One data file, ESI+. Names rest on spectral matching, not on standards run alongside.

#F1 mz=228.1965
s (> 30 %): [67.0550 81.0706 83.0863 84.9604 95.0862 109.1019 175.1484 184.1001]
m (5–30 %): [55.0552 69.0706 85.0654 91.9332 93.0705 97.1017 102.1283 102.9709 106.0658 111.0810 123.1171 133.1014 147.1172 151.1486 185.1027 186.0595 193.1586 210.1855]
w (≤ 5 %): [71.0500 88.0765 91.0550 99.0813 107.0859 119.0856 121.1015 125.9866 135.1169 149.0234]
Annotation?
The ion is C13H26NO2+. RT 2.7 min.
Assigned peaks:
  210.1855: C13H24NO+ (H2O lost)
  193.1586: C13H21O+ (H2O + NH3 lost)
  175.1484: C13H19+ (2 H2O + NH3 lost)
  151.1486: C11H19+ (C2H7NO2 lost)
  147.1172: C11H15+ (C2H11NO2 lost)
  133.1014: C10H13+ (C3H13NO2 lost)
  123.1171: C9H15+
  121.1015: C9H13+
  111.0810: C7H11O+
  109.1019: C8H13+
  107.0859: C8H11+
  106.0658: C7H8N+
  102.1283: C6H16N+
  97.1017: C7H13+
  95.0862: C7H11+
  93.0705: C7H9+
  88.0765: C4H10NO+
  85.0654: C5H9O+
  83.0863: C6H11+
  81.0706: C6H9+
  69.0706: C5H9+
  67.0550: C5H7+
  55.0552: C4H7+

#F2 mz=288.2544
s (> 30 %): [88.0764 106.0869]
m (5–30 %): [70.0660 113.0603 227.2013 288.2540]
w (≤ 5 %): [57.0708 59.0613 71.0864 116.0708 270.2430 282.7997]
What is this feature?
Lauryl diethanolamide, C16H33NO3, [M+H]+, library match (level 2). SMILES CCCCCCCCCCCC(=O)N(CCO)CCO Branching and double-bond position are not determined by this spectrum. Class: Fatty Acyls. RT 2.7 min.
Assigned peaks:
  288.2540: C16H34NO3+ precursor
  270.2430: C16H32NO2+ (H2O lost)
  227.2013: C14H27O2+ (C2H7NO lost)
  106.0869: C4H12NO2+
  88.0764: C4H10NO+
  71.0864: C5H11+
  70.0660: C4H8N+
  57.0708: C4H9+

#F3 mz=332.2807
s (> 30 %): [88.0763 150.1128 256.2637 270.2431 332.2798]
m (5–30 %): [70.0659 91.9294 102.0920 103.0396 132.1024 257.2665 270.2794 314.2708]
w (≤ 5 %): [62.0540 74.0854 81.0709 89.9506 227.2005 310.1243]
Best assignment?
Best ion formula, uncertain: C18H38NO4+. RT 2.7 min.
Assigned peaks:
  332.2798: C18H38NO4+ precursor
  314.2708: C18H36NO3+ (H2O lost)
  270.2794: C17H36NO+ (CH2O3 lost)
  270.2431: C16H32NO2+ (C2H6O2 lost)
  256.2637: C16H34NO+ (C2H4O3 lost)
  227.2005: C14H27O2+
  150.1128: C6H16NO3+
  132.1024: C6H14NO2+
  103.0396: C4H7O3+
  102.0920: C5H12NO+
  88.0763: C4H10NO+
  81.0709: C6H9+
  70.0659: C4H8N+

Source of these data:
Source: Homo sapiens
Instrument: Q-Exactive
Study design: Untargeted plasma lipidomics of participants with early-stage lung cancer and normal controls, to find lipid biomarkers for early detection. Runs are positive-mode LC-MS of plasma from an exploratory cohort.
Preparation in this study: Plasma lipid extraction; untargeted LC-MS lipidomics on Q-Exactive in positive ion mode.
Sample: material: plasma; clinical group: early-stage lung cancer; method: positive mode LC-MS, Q-Exactive
Dataset: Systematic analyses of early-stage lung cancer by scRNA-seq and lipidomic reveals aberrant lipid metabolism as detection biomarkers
